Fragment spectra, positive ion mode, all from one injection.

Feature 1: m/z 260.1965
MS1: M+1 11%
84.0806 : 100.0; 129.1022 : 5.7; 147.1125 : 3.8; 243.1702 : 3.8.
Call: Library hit: H-Lys-Leu-OH; C12H25N3O3; [M+H]+; CC(C)CC(NC(=O)C(N)CCCCN)C(=O)O. Isomers are not excluded. (Carboxylic acids and derivatives). tR 11.0 min. Energy setting: 50.
Peaks: 243.1702 C12H23N2O3+ (NH3 lost) | 147.1125 C6H15N2O2+ | 129.1022 C6H13N2O+ | 84.0806 C5H10N+

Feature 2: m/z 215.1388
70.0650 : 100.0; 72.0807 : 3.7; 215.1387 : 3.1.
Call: The ion is C10H19N2O3+. May be an in-source fragment. tR 11.0 min. Energy setting: 50.
Peaks: 215.1387 precursor | 70.0650 C4H8N+

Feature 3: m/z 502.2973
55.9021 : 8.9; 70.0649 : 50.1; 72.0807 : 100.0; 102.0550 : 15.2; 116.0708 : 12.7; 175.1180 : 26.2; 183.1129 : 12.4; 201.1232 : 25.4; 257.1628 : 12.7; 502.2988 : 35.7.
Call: The ion is C21H40N7O7+. Likely class: Polypeptides. tR 11.0 min. Energy setting: 50.
Peaks: 502.2988 precursor | 201.1232 C9H17N2O3+ | 183.1129 C9H15N2O2+ | 175.1180 C6H15N4O2+ | 116.0708 C5H10NO2+ | 102.0550 C4H8NO2+ | 72.0807 C4H10N+ | 70.0649 C4H8N+

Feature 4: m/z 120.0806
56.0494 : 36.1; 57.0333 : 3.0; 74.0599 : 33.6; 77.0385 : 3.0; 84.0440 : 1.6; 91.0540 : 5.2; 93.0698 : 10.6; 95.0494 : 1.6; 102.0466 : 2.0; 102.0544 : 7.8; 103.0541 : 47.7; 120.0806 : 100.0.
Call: The ion is C8H10N+. May be an in-source fragment. tR 11.0 min. Energy setting: 50.
Peaks: 120.0806 precursor | 103.0541 C8H7+ (NH3 lost) | 93.0698 C7H9+ (HCN lost) | 91.0540 C7H7+ (CH3N lost) | 77.0385 C6H5+ (C2H5N lost) | 56.0494 C3H6N+ (C5H4 lost)

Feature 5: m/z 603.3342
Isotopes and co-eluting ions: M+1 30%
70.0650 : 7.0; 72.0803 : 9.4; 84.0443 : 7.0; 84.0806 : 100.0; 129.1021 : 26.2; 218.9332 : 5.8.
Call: The ion is C26H47N6O10+. tR 11.0 min. Energy setting: 50.
Peaks: 129.1021 C6H13N2O+ | 84.0806 C5H10N+ | 84.0443 C4H6NO+ | 72.0803 C4H10N+ | 70.0650 C4H8N+

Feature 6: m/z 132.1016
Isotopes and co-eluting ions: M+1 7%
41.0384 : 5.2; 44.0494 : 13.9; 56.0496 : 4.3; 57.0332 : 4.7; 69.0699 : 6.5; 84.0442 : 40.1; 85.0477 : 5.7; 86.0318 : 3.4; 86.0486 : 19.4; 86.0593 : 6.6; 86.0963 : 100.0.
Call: The ion is C6H14NO2+. May be an in-source fragment. tR 11.0 min. Energy setting: 50.
Peaks: 86.0963 C5H12N+ (CH2O2 lost) | 86.0593 C4H8NO+ (C2H6O lost) | 84.0442 C4H6NO+ (C2H8O lost) | 69.0699 C5H9+ (CH5NO2 lost) | 57.0332 C3H5O+ (C3H9NO lost) | 56.0496 C3H6N+ (C3H8O2 lost) | 44.0494 C2H6N+ (C4H8O2 lost) | 41.0384 C3H5+ (C3H9NO2 lost)

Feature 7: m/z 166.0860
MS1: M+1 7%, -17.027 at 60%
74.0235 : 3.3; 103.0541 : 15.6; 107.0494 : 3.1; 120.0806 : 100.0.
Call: [M+H]+ of Phenylalanine (C9H11NO2); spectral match. NC(Cc1ccccc1)C(=O)O. tR 11.0 min. Energy setting: 50.
Peaks: 120.0806 C8H10N+ (CH2O2 lost) | 107.0494 C7H7O+ (C2H5NO lost) | 103.0541 C8H7+ (CH5NO2 lost)

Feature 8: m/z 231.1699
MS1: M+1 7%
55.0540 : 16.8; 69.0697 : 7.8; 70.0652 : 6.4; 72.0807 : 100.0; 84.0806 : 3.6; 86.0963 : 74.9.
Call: Level 2: ValylIsoleucine | C11H22N2O3 | [M+H]+ | CCC(C)C(NC(=O)C(N)C(C)C)C(=O)O Stereochemistry is not determined. Belongs to Organic acids and derivatives > Carboxylic acids and derivatives. tR 11.0 min. Energy setting: 50.
Peaks: 86.0963 C5H12N+ | 84.0806 C5H10N+ | 72.0807 C4H10N+ | 70.0652 C4H8N+ | 55.0540 C4H7+

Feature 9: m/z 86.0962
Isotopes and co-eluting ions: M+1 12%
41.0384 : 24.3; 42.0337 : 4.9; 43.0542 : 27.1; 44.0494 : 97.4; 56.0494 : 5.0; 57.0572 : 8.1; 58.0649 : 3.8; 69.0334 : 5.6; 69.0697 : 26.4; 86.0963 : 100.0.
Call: The ion is C5H12N+. May be an in-source fragment. tR 11.0 min. Energy setting: 50.
Peaks: 86.0963 precursor | 69.0697 C5H9+ (NH3 lost) | 56.0494 C3H6N+ (C2H6 lost) | 44.0494 C2H6N+ (C3H6 lost) | 43.0542 C3H7+ (C2H5N lost) | 42.0337 C2H4N+ (C3H8 lost) | 41.0384 C3H5+ (C2H7N lost)

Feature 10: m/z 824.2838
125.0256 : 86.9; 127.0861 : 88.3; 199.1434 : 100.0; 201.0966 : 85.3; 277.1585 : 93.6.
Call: Unassigned. tR 11.0 min. Energy setting: 50.

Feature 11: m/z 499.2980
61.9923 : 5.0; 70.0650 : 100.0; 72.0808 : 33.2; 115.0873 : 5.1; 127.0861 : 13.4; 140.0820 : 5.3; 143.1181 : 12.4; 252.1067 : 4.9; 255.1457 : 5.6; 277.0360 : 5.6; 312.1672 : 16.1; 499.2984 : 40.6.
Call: Ion C21H39N8O6+, likely [M+H]+ of C21H38N8O6; structure open. Likely class: Polypeptides. tR 11.0 min. Energy setting: 50.
Peaks: 499.2984 precursor | 312.1672 C13H22N5O4+ | 255.1457 C11H19N4O3+ | 143.1181 C7H15N2O+ | 140.0820 C6H10N3O+ | 127.0861 C6H11N2O+ | 115.0873 C5H11N2O+ | 72.0808 C4H10N+ | 70.0650 C4H8N+

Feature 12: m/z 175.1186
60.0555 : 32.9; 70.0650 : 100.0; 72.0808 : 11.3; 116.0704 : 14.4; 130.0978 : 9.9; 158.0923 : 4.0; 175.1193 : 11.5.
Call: [M+H]+ of Arginine (C6H14N4O2); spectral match. N=C(N)NCCCC(N)C(=O)O. Compound class: Carboxylic acids and derivatives. tR 11.0 min. Energy setting: 50.
Peaks: 175.1193 precursor | 158.0923 C6H12N3O2+ (NH3 lost) | 130.0978 C5H12N3O+ (CH3NO lost) | 116.0704 C5H10NO2+ from *CCCC(N)C(=O)O | 72.0808 C4H10N+ | 70.0650 C4H8N+

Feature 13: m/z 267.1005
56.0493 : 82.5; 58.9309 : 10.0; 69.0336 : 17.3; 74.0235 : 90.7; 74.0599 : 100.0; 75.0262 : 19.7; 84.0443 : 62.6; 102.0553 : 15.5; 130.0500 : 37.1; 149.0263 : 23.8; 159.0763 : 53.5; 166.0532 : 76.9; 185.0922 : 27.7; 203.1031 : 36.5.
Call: Ion C9H19N2O5S+, likely [M+H]+ of C9H18N2O5S; structure open. Likely class: Carboxylic acids and derivatives. tR 11.0 min. Energy setting: 50.
Chance of each structure for C9H18N2O5S [M+H]+: CC(O)C(N)C(=O)NC(CCS(C)=O)C(=O)O, p=0.31 | none of these, p=0.69
Peaks: 203.1031 C8H15N2O4+ (CH4OS lost) | 185.0922 C8H13N2O3+ (CH6O2S lost) | 166.0532 C5H12NO3S+ | 159.0763 C6H11N2O3+ | 149.0263 C5H9O3S+ | 130.0500 C5H8NO3+ | 102.0553 C4H8NO2+ | 84.0443 C4H6NO+ | 74.0599 C3H8NO+ | 74.0235 C2H4NO2+ | 69.0336 C4H5O+ | 56.0493 C3H6N+

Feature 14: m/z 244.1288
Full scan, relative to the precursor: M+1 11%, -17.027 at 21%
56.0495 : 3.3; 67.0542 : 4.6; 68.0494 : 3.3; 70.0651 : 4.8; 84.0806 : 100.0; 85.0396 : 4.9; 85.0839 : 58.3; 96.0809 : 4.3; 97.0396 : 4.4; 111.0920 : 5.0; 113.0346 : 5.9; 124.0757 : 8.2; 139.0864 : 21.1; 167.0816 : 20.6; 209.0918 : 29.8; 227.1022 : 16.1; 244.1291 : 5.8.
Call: The ion is C10H18N3O4+. Likely class: Carboxylic acids and derivatives. tR 11.0 min. Energy setting: 50.
Peaks: 244.1291 precursor | 227.1022 C10H15N2O4+ (NH3 lost) | 209.0918 C10H13N2O3+ (H2O + NH3 lost) | 167.0816 C8H11N2O2+ (C2H7NO2 lost) | 139.0864 C7H11N2O+ | 124.0757 C7H10NO+ | 113.0346 C4H5N2O2+ | 111.0920 C6H11N2+ | 97.0396 C4H5N2O+ | 96.0809 C6H10N+ | 85.0396 C3H5N2O+ | 84.0806 C5H10N+ | 70.0651 C4H8N+ | 67.0542 C5H7+

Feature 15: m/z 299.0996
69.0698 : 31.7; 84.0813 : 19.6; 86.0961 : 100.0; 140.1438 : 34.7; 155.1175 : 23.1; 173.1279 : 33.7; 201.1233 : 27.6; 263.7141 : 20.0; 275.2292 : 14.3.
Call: Ion C9H20N2O7P+, likely [M+H]+ of C9H19N2O7P; structure open. tR 11.0 min. Energy setting: 50.
Chance of each structure for C9H19N2O7P [M+H]+: CCC(C)C(NC(=O)C(N)COP(=O)(O)O)C(=O)O (in silico), p=0.08 | CC(C)CC(NC(=O)C(N)COP(=O)(O)O)C(=O)O (in silico), p=0.04 | none of these, p=0.88
Peaks: 201.1233 C9H17N2O3+ (H3PO4 lost) | 173.1279 C8H17N2O2+ | 155.1175 C8H15N2O+ | 140.1438 C9H18N+ | 86.0961 C5H12N+ | 84.0813 C5H10N+ | 69.0698 C5H9+

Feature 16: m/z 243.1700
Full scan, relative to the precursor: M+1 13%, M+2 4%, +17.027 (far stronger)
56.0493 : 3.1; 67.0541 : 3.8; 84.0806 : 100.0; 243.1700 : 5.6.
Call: The ion is C12H23N2O3+. tR 11.0 min. Energy setting: 50.
Peaks: 243.1700 precursor | 84.0806 C5H10N+

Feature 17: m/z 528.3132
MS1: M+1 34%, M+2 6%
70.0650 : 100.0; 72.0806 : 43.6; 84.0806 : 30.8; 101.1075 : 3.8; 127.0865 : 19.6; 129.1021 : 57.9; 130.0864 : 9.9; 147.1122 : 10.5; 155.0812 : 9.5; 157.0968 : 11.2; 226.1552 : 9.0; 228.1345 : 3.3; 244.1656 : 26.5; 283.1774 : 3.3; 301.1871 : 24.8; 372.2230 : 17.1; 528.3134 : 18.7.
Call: Ion C23H42N7O7+, likely [M+H]+ of C23H41N7O7; structure open. tR 11.0 min. Energy setting: 50.
Peaks: 528.3134 precursor | 372.2230 C16H30N5O5+ | 301.1871 C13H25N4O4+ | 244.1656 C11H22N3O3+ | 226.1552 C11H20N3O2+ | 157.0968 C7H13N2O2+ | 155.0812 C7H11N2O2+ | 147.1122 C6H15N2O2+ | 130.0864 C6H12NO2+ | 129.1021 C6H13N2O+ | 127.0865 C6H11N2O+ | 84.0806 C5H10N+ | 72.0806 C4H10N+ | 70.0650 C4H8N+

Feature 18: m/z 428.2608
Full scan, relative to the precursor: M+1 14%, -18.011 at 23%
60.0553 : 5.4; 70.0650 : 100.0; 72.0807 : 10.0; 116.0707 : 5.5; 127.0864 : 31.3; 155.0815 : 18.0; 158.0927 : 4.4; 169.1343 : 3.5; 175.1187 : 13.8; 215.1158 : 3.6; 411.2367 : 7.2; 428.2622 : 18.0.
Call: Ion C18H34N7O5+, likely [M+H]+ of C18H33N7O5; structure open. Likely class: Polypeptides. tR 11.0 min. Energy setting: 50.
Peaks: 428.2622 precursor | 175.1187 C6H15N4O2+ | 158.0927 C6H12N3O2+ | 155.0815 C7H11N2O2+ | 127.0864 C6H11N2O+ | 116.0707 C5H10NO2+ | 72.0807 C4H10N+ | 70.0650 C4H8N+

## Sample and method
Mass spectrometer: Thermo Orbitrap Exploris 240
Run type: pooled QC
Sample metadata: material: Bacterial cells
Data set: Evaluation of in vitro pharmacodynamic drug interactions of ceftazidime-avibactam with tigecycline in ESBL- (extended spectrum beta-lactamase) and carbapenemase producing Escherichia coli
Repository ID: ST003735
